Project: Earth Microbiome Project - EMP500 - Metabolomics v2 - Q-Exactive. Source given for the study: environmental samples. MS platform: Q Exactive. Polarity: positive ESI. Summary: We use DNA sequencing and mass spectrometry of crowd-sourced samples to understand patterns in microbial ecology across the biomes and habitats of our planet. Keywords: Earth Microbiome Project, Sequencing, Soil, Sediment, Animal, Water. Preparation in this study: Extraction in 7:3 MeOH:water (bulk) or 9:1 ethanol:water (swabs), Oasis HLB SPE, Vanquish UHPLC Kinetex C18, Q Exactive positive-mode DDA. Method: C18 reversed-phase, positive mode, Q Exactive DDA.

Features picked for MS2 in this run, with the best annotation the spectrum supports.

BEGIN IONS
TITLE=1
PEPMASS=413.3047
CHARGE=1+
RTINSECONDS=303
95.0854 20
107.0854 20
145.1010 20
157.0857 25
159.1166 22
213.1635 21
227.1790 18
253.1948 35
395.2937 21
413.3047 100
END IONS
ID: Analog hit: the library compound | CC(CCC(O)C(C)C(=O)O)C1CCC2C3C(O)CC4CC(O)CCC4(C)C3CCC12C | [M+H-2H2O]+ | delta -2.0157 | -H2. Ion formula C27H41O3+. The scaffold is a hypothesis.
Peak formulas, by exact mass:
95.0854 C7H11+
107.0854 C8H11+
145.1010 C11H13+
157.0857 C8H13O3+
159.1166 C12H15+
213.1635 C16H21+
227.1790 C17H23+
253.1948 C19H25+
395.2937 C27H39O2+
413.3047 C27H41O3+ (precursor)

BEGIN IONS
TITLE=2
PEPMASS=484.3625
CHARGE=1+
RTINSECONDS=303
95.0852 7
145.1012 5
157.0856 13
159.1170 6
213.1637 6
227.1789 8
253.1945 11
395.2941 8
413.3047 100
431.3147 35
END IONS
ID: [M+NH4]+ of C27H46O6: CC(CCCC(CO)C(=O)O)C1CCC2C3C(O)CC4CC(O)CCC4(C)C3CC(O)C12C, or an isomer much like it. Likely class: Steroids and steroid derivatives. Estimated probability 0.92.
Chance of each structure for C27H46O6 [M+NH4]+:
24% CC(CCC(O)C(C)C(=O)O)C1CCC2C3C(O)CC4CC(O)CCC4(C)C3CC(O)C12C
13% CC(CCCC(CO)C(=O)O)C1CCC2C3C(O)CC4CC(O)CCC4(C)C3CC(O)C12C
4% CC(CC(O)CC(C)C1CCC2C3C(O)CC4CC(O)CCC4(C)C3CC(O)C12C)C(=O)O
3% CC(CCCC(C)C1CCC2C3C(O)CC4CC(O)C(O)CC4(C)C3CC(O)C12C)C(=O)O
56% not listed
Peak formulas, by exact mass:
95.0852 C7H11+
145.1012 C11H13+
157.0856 C8H13O3+
159.1170 C12H15+
213.1637 C16H21+
227.1789 C17H23+
253.1945 C19H25+
395.2941 C27H39O2+
413.3047 C27H41O3+
431.3147 C27H43O4+

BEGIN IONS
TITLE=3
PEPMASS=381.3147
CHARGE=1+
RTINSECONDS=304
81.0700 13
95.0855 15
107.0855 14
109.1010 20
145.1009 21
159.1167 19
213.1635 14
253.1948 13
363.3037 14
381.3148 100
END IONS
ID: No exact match. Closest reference: 7alpha-Hydroxycholesterol, CC(C)CCCC(C)C1CCC2C3C(O)C=C4CC(O)CCC4(C)C3CCC12C ([M+H-H2O]+ 385.3465), shifted by -4.0313 (-H4). That gives C27H41O+. Treat the relationship as a lead only.
Peak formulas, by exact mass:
81.0700 C6H9+
95.0855 C7H11+
107.0855 C8H11+
109.1010 C8H13+
145.1009 C11H13+
159.1167 C12H15+
213.1635 C16H21+
363.3037 C27H39+
381.3148 C27H41O+ (precursor)

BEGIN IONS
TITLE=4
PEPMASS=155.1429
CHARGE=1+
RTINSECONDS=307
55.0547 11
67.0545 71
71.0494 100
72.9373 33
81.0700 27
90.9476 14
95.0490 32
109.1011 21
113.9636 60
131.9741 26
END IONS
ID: Ion C10H19O+, likely [M+H]+ of C10H18O; structure open. Estimated probability 0.94.
Chance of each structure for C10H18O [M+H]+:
36% dec-3-en-2-one, CCCCCCC=CC(C)=O
8% dec-2-enal, CCCCCCCC=CC=O
8% Linalool, C=CC(C)(O)CCC=C(C)C
48% not listed
Peak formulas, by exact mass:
55.0547 C4H7+
67.0545 C5H7+
71.0494 C4H7O+
81.0700 C6H9+
109.1011 C8H13+

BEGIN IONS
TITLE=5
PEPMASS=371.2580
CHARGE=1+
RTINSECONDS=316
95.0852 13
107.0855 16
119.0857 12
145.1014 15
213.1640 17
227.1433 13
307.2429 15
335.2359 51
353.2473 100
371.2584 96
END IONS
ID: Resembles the [M+H-H2O]+ spectrum of 12-Ketolithocholic acid (CC(CCC(=O)O)C1CCC2C3CCC4CC(O)CCC4(C)C3CC(=O)C12C, m/z 373.2737); the precursor differs by -H2. Ion formula C24H35O3+. The link is tentative.
Peak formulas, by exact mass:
95.0852 C7H11+
107.0855 C8H11+
119.0857 C9H11+
145.1014 C11H13+
213.1640 C16H21+
227.1433 C16H19O+
307.2429 C23H31+
335.2359 C24H31O+
353.2473 C24H33O2+
371.2584 C24H35O3+ (precursor)

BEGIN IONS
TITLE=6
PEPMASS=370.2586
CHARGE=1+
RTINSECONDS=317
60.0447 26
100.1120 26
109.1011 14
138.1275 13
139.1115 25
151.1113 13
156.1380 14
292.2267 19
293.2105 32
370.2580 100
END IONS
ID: Ion formula C20H36NO5+; adduct and structure open. Estimated probability 0.94.
Peak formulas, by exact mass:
60.0447 C2H6NO+
100.1120 C6H14N+
109.1011 C8H13+
138.1275 C9H16N+
139.1115 C9H15O+
151.1113 C10H15O+
156.1380 C9H18NO+
292.2267 C18H30NO2+
293.2105 C18H29O3+
370.2580 C20H36NO5+ (precursor)

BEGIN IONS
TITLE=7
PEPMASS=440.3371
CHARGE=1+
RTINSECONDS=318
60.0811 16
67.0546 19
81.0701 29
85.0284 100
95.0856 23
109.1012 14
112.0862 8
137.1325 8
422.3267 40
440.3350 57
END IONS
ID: acylcarnitine; CAR 18:2;O; C25H45NO5; [M+H]+.
Peak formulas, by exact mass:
60.0811 C3H10N+
67.0546 C5H7+
81.0701 C6H9+
85.0284 C4H5O2+
95.0856 C7H11+
109.1012 C8H13+
137.1325 C10H17+
422.3267 C25H44NO4+
440.3350 C25H46NO5+ (precursor)

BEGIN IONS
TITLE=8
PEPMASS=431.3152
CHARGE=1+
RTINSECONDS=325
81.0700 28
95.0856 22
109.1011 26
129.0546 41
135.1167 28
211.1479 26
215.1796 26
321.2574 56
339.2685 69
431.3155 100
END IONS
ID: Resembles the [M+H-H2O]+ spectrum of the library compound (CCOC(=O)CCC(C)C1CCC2C3CCC4CC(O)CCC4(C)C3CC(O)C12C, m/z 403.3207); the precursor differs by +CO. That gives C27H43O4+. The formula is firmer than the structure.
Peak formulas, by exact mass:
81.0700 C6H9+
95.0856 C7H11+
109.1011 C8H13+
129.0546 C6H9O3+
135.1167 C10H15+
211.1479 C16H19+
215.1796 C16H23+
321.2574 C24H33+
339.2685 C24H35O+
431.3155 C27H43O4+ (precursor)

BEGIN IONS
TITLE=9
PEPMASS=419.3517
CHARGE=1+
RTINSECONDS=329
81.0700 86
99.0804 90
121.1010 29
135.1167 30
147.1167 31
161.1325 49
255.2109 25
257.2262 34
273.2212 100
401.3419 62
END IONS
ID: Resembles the [M+H]+ spectrum of 22,26-Epimino-5alpha-cholestan-3beta,20-diol (CC1CCC(C(C)(O)C2CCC3C4CCC5CC(O)CCC5(C)C4CCC32C)NC1, m/z 418.3680); the precursor differs by +O -HN. Likely C27H46O3, observed as [M+H]+. Treat the relationship as a lead only.
Peak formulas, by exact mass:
81.0700 C6H9+
99.0804 C6H11O+
135.1167 C10H15+
147.1167 C11H15+
161.1325 C12H17+
401.3419 C27H45O2+

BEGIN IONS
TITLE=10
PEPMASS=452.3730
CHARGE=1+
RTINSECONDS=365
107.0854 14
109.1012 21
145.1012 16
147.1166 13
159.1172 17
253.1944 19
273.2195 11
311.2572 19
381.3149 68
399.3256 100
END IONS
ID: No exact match. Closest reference: trihydroxycholestanoic acid, CC(CCCC(C)C1CCC2C3C(O)CC4CC(O)CCC4(C)C3CC(O)C12C)C(=O)O ([M+NH4]+ 468.3684), shifted by -15.9949 (-O). Likely C27H46O4, observed as [M+NH4]+. Probably one oxygen fewer (a deoxy form); the site is not known. The link is tentative.
Peak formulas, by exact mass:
107.0854 C8H11+
109.1012 C8H13+
145.1012 C11H13+
147.1166 C11H15+
159.1172 C12H15+
381.3149 C27H41O+
399.3256 C27H43O2+

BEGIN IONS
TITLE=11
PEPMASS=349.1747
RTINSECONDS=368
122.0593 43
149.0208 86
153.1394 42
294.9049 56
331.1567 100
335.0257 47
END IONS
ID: No annotation.

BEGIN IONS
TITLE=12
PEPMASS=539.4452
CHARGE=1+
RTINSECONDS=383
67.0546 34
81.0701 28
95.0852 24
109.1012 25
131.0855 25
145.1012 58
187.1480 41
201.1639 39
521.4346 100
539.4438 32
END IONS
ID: Best ion formula, uncertain: C36H59O3+. Estimated probability 0.78.
Peak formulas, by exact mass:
67.0546 C5H7+
81.0701 C6H9+
95.0852 C7H11+
109.1012 C8H13+
131.0855 C10H11+
145.1012 C11H13+
187.1480 C14H19+
201.1639 C15H21+
521.4346 C36H57O2+
539.4438 C36H59O3+ (precursor)

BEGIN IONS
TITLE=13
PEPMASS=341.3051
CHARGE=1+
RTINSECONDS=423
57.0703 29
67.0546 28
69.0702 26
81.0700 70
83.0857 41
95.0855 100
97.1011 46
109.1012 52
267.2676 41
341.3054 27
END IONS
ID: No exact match. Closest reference: MG 14:0 ([M+H-H2O]+ 285.2424), shifted by +56.0626 (+C4H8). Ion formula C21H41O3+. Likely change: C4H8 more (longer chain). Treat the relationship as a lead only.
Peak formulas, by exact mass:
57.0703 C4H9+
67.0546 C5H7+
69.0702 C5H9+
81.0700 C6H9+
83.0857 C6H11+
95.0855 C7H11+
97.1011 C7H13+
109.1012 C8H13+
267.2676 C18H35O+
341.3054 C21H41O3+ (precursor)

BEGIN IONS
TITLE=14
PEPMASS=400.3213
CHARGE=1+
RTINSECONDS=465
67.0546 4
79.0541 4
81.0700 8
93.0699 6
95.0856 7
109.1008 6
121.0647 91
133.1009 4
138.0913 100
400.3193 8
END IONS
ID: Ion C26H42NO2+, likely [M+H]+ of C26H41NO2; structure open. Likely class: Phenols. Estimated probability 0.78.
Peak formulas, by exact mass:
67.0546 C5H7+
81.0700 C6H9+
93.0699 C7H9+
95.0856 C7H11+
109.1008 C8H13+
121.0647 C8H9O+
138.0913 C8H12NO+
400.3193 C26H42NO2+ (precursor)

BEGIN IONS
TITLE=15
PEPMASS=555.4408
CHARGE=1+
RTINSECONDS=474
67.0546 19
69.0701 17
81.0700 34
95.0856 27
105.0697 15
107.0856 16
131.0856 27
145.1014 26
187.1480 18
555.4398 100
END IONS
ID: Ion formula C36H59O4+; adduct and structure open. Estimated probability 0.97.
Peak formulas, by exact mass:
67.0546 C5H7+
69.0701 C5H9+
81.0700 C6H9+
95.0856 C7H11+
105.0697 C8H9+
107.0856 C8H11+
131.0856 C10H11+
145.1014 C11H13+
187.1480 C14H19+
555.4398 C36H59O4+ (precursor)

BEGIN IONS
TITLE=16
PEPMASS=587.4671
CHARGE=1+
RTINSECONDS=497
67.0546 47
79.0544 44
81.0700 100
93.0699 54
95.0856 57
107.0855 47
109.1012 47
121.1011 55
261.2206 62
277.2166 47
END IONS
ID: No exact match. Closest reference: DG 36:6 ([M+H]+ 613.4827), shifted by -26.0157 (-C2H2). Ion C37H63O5+, neutral C37H62O5. The link is tentative.
Peak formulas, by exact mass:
67.0546 C5H7+
79.0544 C6H7+
81.0700 C6H9+
93.0699 C7H9+
95.0856 C7H11+
107.0855 C8H11+
109.1012 C8H13+
261.2206 C18H29O+

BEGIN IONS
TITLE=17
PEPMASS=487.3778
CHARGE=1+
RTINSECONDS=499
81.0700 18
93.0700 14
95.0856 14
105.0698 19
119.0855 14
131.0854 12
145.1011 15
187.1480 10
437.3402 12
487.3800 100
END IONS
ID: Ion formula C31H51O4+; adduct and structure open. Estimated probability 0.99.
Peak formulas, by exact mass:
81.0700 C6H9+
93.0700 C7H9+
95.0856 C7H11+
105.0698 C8H9+
119.0855 C9H11+
131.0854 C10H11+
145.1011 C11H13+
187.1480 C14H19+
437.3402 C30H45O2+
487.3800 C31H51O4+ (precursor)

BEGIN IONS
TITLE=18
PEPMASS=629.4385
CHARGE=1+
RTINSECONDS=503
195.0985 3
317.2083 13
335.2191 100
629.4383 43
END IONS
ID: Ion C36H62NaO7+, likely [M+Na]+ of C36H62O7; structure open. Likely class: Fatty Acyls. Estimated probability 0.95.
Chance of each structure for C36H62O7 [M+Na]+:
9% CCCCCC1OC1CC=CCCCCCCCC(=O)OOC(=O)CCCCCCCC1OC1CC1OC1CCCCC (in silico)
7% CCCCCC1OC1CC=CCCCCCCCC(=O)OOOC(=O)CCCCCCCC=CCC1OC1CCCCC (in silico)
84% not listed
Peak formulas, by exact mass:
317.2083 C18H30NaO3+
335.2191 C18H32NaO4+
629.4383 C36H62NaO7+ (precursor)

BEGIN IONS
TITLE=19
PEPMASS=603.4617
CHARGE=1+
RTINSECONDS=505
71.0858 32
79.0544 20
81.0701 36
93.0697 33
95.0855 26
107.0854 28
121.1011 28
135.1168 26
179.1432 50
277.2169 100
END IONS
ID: Best ion formula, uncertain: C37H63O6+. Estimated probability 0.74.
Peak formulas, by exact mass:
71.0858 C5H11+
79.0544 C6H7+
81.0701 C6H9+
93.0697 C7H9+
95.0855 C7H11+
107.0854 C8H11+
135.1168 C10H15+
179.1432 C12H19O+
277.2169 C18H29O2+

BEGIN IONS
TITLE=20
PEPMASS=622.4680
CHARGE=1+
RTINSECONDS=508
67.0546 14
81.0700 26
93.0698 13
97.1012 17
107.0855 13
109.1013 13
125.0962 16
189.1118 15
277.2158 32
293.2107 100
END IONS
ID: Ion C36H64NO7+, likely [M+NH4]+ of C36H60O7; structure open. Estimated probability 0.94.
Peak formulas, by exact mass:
67.0546 C5H7+
81.0700 C6H9+
93.0698 C7H9+
97.1012 C7H13+
107.0855 C8H11+
109.1013 C8H13+
125.0962 C8H13O+
189.1118 C9H17O4+
277.2158 C18H29O2+
293.2107 C18H29O3+

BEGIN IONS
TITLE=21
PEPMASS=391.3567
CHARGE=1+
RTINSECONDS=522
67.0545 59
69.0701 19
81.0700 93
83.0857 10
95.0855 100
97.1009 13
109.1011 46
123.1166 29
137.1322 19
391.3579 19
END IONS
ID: Ion formula C26H47O2+; adduct and structure open. Likely class: Fatty Acyls. Estimated probability 0.98.
Peak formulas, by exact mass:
67.0545 C5H7+
69.0701 C5H9+
81.0700 C6H9+
83.0857 C6H11+
95.0855 C7H11+
97.1009 C7H13+
109.1011 C8H13+
123.1166 C9H15+
137.1322 C10H17+
391.3579 C26H47O2+ (precursor)

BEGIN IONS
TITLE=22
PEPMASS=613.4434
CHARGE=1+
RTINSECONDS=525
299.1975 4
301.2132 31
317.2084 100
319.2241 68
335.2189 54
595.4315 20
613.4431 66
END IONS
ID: Ion C36H62NaO6+, likely [M+Na]+ of C36H62O6; structure open. Likely class: Fatty Acyls. Estimated probability 0.94.
Peak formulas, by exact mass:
299.1975 C18H28NaO2+
301.2132 C18H30NaO2+
317.2084 C18H30NaO3+
319.2241 C18H32NaO3+
335.2189 C18H32NaO4+
595.4315 C36H60NaO5+
613.4431 C36H62NaO6+ (precursor)

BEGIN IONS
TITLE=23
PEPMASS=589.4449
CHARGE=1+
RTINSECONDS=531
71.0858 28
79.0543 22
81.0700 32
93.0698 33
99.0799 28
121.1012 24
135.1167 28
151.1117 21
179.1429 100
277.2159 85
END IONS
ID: Ion formula C36H61O6+; adduct and structure open. Estimated probability 0.99.
Peak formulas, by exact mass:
71.0858 C5H11+
79.0543 C6H7+
81.0700 C6H9+
93.0698 C7H9+
99.0799 C6H11O+
135.1167 C10H15+
151.1117 C10H15O+
179.1429 C12H19O+
277.2159 C18H29O2+
